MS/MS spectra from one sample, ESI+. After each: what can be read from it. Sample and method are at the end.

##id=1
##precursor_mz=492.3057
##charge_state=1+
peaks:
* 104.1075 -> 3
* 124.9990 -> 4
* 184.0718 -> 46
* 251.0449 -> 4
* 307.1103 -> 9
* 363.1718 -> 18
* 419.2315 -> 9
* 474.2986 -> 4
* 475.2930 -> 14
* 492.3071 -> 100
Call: Level 3: LPC 16:2 | C24H46NO7P | [M+H]+. Retention time: 1.0 min.
Peak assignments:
104.1075 C5H14NO+
124.9990 C2H6O4P+
184.0718 C9H12O4+•
251.0449 C12H12O4P+
474.2986 C24H45NO6P+ (H2O lost)
492.3071 C24H47NO7P+ precursor

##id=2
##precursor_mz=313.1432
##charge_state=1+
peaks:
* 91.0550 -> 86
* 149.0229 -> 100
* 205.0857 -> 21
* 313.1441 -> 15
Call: Ion formula C19H21O4+; adduct and structure open. Retention time: 1.0 min.
Peak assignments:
91.0550 C7H7+
149.0229 C8H5O3+
205.0857 C12H13O3+
313.1441 C19H21O4+ precursor

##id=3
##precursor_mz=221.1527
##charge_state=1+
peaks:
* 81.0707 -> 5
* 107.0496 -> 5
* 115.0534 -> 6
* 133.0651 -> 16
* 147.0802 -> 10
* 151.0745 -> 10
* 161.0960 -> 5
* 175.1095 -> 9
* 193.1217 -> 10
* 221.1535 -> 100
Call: Ion C14H21O2+, likely [M+H]+ of C14H20O2; structure open. Retention time: 1.1 min.
Peak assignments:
81.0707 C6H9+
107.0496 C7H7O+
115.0534 C9H7+
133.0651 C9H9O+ (C5H12O lost)
147.0802 C10H11O+ (C4H10O lost)
151.0745 C9H11O2+ (C5H10 lost)
161.0960 C11H13O+ (C3H8O lost)
193.1217 C12H17O2+ (C2H4 lost)
221.1535 C14H21O2+ precursor

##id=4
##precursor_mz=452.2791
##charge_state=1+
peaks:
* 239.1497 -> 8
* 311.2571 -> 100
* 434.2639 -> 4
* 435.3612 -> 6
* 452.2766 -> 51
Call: Level 3: LPE 16:1 | C21H42NO7P | [M+H]+. Retention time: 1.2 min.
Peak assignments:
311.2571 C19H35O3+
434.2639 C21H41NO6P+ (H2O lost)
452.2766 C21H43NO7P+ precursor

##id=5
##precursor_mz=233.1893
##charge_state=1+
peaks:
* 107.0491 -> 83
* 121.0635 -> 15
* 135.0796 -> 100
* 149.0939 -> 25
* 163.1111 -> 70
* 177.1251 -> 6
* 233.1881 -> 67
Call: Ion formula C16H25O+; adduct and structure open. Retention time: 1.2 min.
Peak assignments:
107.0491 C7H7O+
135.0796 C9H11O+ (C7H14 lost)
163.1111 C11H15O+ (C5H10 lost)
233.1881 C16H25O+ precursor

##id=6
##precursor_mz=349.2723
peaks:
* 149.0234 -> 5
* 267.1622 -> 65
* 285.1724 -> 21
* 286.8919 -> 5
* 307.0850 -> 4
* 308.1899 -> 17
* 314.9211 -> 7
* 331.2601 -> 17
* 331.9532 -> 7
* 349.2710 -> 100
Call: No annotation. Retention time: 1.4 min.

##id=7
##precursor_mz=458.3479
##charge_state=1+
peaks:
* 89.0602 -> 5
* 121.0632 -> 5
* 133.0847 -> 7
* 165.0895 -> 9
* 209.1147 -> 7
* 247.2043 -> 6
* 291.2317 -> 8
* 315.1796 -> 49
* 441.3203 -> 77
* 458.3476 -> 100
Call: Ion C25H48NO6+, likely [M+NH4]+ of C25H44O6; structure open. Retention time: 1.5 min.
Possible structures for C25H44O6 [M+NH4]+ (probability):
50% CCCCCCC(C)(C)c1ccc(OCCOCCOCCOCCOCCO)cc1
6% CCCCCCCCCc1ccc(OCCOCCOCCOCCOCCO)cc1
4% CCC(C)CCC(CC)c1ccc(OCCOCCOCCOCCOCCO)cc1
4% CCCCCC(C)(CC)c1ccc(OCCOCCOCCOCCOCCO)cc1
36% other
Peak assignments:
247.2043 C17H27O+
315.1796 C16H27O6+
441.3203 C25H45O6+ (NH3 lost)
458.3476 C25H48NO6+ precursor

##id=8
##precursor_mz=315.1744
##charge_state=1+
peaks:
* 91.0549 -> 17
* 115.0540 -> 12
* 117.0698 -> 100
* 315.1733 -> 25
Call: Best ion formula, uncertain: C23H23O+. Retention time: 1.5 min.
Peak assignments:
91.0549 C7H7+
115.0540 C9H7+
117.0698 C9H9+
315.1733 C23H23O+ precursor

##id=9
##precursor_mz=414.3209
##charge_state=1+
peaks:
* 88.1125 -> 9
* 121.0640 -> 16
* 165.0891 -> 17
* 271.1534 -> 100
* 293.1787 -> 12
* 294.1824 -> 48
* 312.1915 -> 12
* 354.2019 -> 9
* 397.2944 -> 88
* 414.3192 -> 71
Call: Ion C23H44NO5+, likely [M+NH4]+ of C23H40O5; structure open. Retention time: 1.6 min.
Possible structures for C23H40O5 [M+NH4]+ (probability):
8% CCCCCCC(C)(C)c1ccc(OCCOCCOCCOCCO)cc1
6% nonoxynol 4, CCCCCCCCCc1ccc(OCCOCCOCCOCCO)cc1
86% other
Peak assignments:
121.0640 C8H9O+
271.1534 C14H23O5+
312.1915 C17H28O5+•
397.2944 C23H41O5+ (NH3 lost)
414.3192 C23H44NO5+ precursor

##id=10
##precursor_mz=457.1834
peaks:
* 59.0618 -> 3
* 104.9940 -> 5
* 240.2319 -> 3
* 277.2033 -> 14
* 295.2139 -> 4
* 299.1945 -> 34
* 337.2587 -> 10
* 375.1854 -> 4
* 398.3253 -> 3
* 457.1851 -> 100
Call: Unassigned. Retention time: 1.6 min.

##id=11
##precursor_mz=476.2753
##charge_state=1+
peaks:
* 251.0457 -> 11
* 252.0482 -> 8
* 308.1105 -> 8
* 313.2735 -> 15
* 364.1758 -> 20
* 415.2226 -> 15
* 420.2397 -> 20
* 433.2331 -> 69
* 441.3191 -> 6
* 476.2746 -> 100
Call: [M+Na]+ of C21H44NO7P. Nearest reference: LPE 16:0; the fit is partial. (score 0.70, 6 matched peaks). Retention time: 1.7 min.
Peak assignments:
313.2735 C19H37O3+
415.2226 C19H37NaO6P+ (C2H7NO lost)
433.2331 C19H39NaO7P+ (C2H5N lost)
476.2746 C21H44NNaO7P+ precursor

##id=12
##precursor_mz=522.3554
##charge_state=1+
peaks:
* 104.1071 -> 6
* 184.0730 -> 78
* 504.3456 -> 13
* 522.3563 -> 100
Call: [M+H]+ of LPC 18:1, C26H52NO7P (rule-based lipid annotation). Retention time: 1.7 min.
Peak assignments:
104.1071 C5H14NO+
184.0730 C5H15NO4P+
504.3456 C26H51NO6P+ (H2O lost)
522.3563 C26H53NO7P+ precursor

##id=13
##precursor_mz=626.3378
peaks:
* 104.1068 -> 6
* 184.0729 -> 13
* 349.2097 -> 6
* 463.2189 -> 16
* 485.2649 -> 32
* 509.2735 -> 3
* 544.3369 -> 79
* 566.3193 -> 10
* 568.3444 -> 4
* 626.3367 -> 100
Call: Not annotated. Retention time: 1.7 min.

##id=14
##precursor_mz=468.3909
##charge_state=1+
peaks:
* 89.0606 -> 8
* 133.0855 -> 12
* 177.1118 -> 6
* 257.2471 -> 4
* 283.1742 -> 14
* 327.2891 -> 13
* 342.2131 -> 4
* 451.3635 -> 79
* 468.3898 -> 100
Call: Ion C24H54NO7+, likely [M+NH4]+ of C24H50O7; structure open. Retention time: 1.8 min.
Possible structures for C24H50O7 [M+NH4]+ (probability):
45% Hexaethylene glycol monododecyl ether, CCCCCCCCCCCCOCCOCCOCCOCCOCCOCCO
4% CCCCCCCCCCC(C)OCCOCCOCCOCCOCCOCCO (in silico)
3% CCCCCCCC(CCCC)OCCOCCOCCOCCOCCOCCO
48% other
Peak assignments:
257.2471 C16H33O2+
283.1742 C12H27O7+
451.3635 C24H51O7+ (NH3 lost)
468.3898 C24H54NO7+ precursor

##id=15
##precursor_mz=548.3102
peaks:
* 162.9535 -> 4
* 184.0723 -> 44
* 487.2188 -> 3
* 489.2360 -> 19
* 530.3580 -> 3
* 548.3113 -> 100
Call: Unknown. Retention time: 1.9 min.

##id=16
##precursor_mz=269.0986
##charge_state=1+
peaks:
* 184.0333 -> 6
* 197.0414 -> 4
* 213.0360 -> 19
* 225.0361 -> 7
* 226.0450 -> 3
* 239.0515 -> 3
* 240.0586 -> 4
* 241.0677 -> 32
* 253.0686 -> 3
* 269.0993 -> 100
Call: [M+H]+ of 2,4-Diethyl-thioxanthen-9-one (C17H16OS); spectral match. CCc1cc(CC)c2sc3ccccc3c(=O)c2c1. Retention time: 1.9 min.
Peak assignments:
184.0333 C12H8S+•
197.0414 C13H9S+ (C4H8O lost)
213.0360 C13H9OS+ (C4H8 lost)
225.0361 C14H9OS+ (C3H8 lost)
239.0515 C15H11OS+ (C2H6 lost)
240.0586 C15H12OS+•
241.0677 C15H13OS+ (C2H4 lost)
253.0686 C16H13OS+ (CH4 lost)
269.0993 C17H17OS+ precursor

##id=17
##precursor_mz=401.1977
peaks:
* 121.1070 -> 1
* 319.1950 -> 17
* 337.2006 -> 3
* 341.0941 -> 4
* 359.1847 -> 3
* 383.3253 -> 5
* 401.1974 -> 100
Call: No confident match or formula. Retention time: 1.9 min.

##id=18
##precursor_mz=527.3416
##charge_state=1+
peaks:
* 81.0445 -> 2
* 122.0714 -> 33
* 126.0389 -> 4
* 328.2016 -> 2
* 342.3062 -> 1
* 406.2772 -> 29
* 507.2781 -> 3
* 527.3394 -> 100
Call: Ion C30H47N4O2S+, likely [M]+ of C30H47N4O2S; structure open. Retention time: 1.9 min.
Possible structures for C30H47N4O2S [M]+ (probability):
13% CCCCCC=CCC=CCCCCCCCC(=O)OCCc1sc[n+](Cc2cnc(C)nc2N)c1C (in silico)
6% CCCCCC=CCC=CCCCCCCCC(=O)Nc1nc(C)ncc1C[n+]1csc(CCO)c1C (in silico)
81% other
Peak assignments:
81.0445 C4H5N2+
122.0714 C6H8N3+
328.2016 C19H26N3O2+
406.2772 C24H40NO2S+
527.3394 C30H47N4O2S+ precursor

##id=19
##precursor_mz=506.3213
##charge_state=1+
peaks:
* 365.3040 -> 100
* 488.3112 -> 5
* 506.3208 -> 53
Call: Lipid: LPE 20:2 (C25H48NO7P, [M+H]+). Retention time: 2.0 min.
Peak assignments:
365.3040 C23H41O3+
488.3112 C25H47NO6P+ (H2O lost)
506.3208 C25H49NO7P+ precursor

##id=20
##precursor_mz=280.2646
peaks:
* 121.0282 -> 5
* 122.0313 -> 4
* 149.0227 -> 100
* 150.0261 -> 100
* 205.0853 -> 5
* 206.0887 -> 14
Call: No annotation. Retention time: 2.1 min.

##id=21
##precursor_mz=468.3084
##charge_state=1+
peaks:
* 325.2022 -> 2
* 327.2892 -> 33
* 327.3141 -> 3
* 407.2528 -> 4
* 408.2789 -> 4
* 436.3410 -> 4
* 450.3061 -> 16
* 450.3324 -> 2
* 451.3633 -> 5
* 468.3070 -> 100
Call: LPE 17:0, C22H46NO7P, [M+H]+; lysophosphatidylethanolamine by its class-specific fragments. Retention time: 2.2 min.
Peak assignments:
327.2892 C20H39O3+
407.2528 C20H40O6P+ (C2H7NO lost)
468.3070 C22H47NO7P+ precursor

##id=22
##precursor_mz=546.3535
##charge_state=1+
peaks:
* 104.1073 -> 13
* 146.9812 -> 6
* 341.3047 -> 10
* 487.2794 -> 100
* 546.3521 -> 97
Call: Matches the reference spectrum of LPC 18:0: C26H54NO7P, ion [M+Na]+. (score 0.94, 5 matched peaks). Retention time: 2.4 min.
Peak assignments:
104.1073 C5H14NO+
146.9812 C2H5NaO4P+
341.3047 C21H41O3+
487.2794 C23H45NaO7P+ (C3H9N lost)
546.3521 C26H54NNaO7P+ precursor

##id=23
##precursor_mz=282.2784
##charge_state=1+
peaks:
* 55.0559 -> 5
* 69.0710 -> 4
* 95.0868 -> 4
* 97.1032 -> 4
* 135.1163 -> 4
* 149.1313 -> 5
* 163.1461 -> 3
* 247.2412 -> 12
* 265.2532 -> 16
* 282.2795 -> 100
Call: [M+H]+ of FA 18:1 amide, C18H35NO. Retention time: 2.7 min.
Peak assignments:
135.1163 C10H15+
149.1313 C11H17+
247.2412 C18H31+ (H2O + NH3 lost)
265.2532 C18H33O+ (NH3 lost)
282.2795 C18H36NO+ precursor

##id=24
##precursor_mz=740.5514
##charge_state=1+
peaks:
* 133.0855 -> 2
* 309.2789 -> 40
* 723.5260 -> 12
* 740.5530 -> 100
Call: Ion C38H78NO12+, likely [M+NH4]+ of C38H74O12; structure open. Retention time: 2.8 min.
Possible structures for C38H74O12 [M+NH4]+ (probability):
19% CCCCCCCCC=CCCCCCCCC(=O)OCCOCCOCCOCCOCCOCCOCCOCCOCCOCCO (in silico)
81% other
Peak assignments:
133.0855 C6H13O3+
309.2789 C20H37O2+
723.5260 C38H75O12+ (NH3 lost)
740.5530 C38H78NO12+ precursor

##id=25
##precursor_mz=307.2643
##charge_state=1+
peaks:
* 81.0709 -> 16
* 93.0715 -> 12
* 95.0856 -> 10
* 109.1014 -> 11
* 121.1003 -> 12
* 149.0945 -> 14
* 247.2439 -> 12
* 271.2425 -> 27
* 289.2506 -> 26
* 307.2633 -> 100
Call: Ion formula C20H35O2+; adduct and structure open. Retention time: 2.8 min.
Peak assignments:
95.0856 C7H11+
109.1014 C8H13+
121.1003 C9H13+
271.2425 C20H31+ (2 H2O lost)
289.2506 C20H33O+ (H2O lost)
307.2633 C20H35O2+ precursor

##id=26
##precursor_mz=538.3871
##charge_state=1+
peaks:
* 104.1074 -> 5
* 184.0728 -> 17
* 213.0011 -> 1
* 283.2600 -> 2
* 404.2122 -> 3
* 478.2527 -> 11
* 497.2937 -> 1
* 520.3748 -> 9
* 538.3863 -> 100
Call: Level 3: LPC 19:0 | C27H56NO7P | [M+H]+. Retention time: 2.9 min.
Peak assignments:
104.1074 C5H14NO+
184.0728 C5H15NO4P+
520.3748 C27H55NO6P+ (H2O lost)
538.3863 C27H57NO7P+ precursor

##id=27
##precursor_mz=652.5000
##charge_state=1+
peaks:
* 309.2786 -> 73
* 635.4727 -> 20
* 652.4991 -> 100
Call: Ion C34H70NO10+, likely [M+NH4]+ of C34H66O10; structure open. Retention time: 2.9 min.
Possible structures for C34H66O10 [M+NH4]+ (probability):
46% CCCCCCCCC=CCCCCCCCC(=O)OCCOCCOCCOCCOCCOCCOCCOCCO
54% other
Peak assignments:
309.2786 C20H37O2+
635.4727 C34H67O10+ (NH3 lost)
652.4991 C34H70NO10+ precursor

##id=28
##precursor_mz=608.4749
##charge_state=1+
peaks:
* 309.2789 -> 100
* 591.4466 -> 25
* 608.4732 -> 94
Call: Ion C32H66NO9+, likely [M+NH4]+ of C32H62O9; structure open. Likely class: Fatty Acyls. Retention time: 3.0 min.
Possible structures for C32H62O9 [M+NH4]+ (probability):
16% CCCCCCCCC=CCCCCCCCC(=O)OCCOCCOCCOCCOCCOCCOCCO (in silico)
84% other
Peak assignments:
309.2789 C20H37O2+
591.4466 C32H63O9+ (NH3 lost)
608.4732 C32H66NO9+ precursor

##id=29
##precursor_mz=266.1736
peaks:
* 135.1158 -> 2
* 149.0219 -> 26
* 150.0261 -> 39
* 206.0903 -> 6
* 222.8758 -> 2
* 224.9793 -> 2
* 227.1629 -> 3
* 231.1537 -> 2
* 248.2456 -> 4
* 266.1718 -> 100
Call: Unknown. Retention time: 3.0 min.

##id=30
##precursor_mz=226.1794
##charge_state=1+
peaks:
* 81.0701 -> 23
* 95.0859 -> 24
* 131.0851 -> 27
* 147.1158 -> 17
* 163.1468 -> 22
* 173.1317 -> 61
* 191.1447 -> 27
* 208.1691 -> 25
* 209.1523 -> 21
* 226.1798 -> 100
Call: Ion formula C13H24NO2+; adduct and structure open. Retention time: 3.1 min.
Peak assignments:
81.0701 C6H9+
95.0859 C7H11+
131.0851 C10H11+ (C3H13NO2 lost)
147.1158 C11H15+ (C2H9NO2 lost)
173.1317 C13H17+ (2 H2O + NH3 lost)
208.1691 C13H22NO+ (H2O lost)
209.1523 C13H21O2+ (NH3 lost)
226.1798 C13H24NO2+ precursor

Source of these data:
Species: Homo sapiens
Run details: strain: Huh7 Lok cell line; treatment: oleic acid; genotype: empty vector; dose: 200 uM; method: QTOF positive mode; medium: delipidated serum DMEM; time: 24 h; material: cells
Study: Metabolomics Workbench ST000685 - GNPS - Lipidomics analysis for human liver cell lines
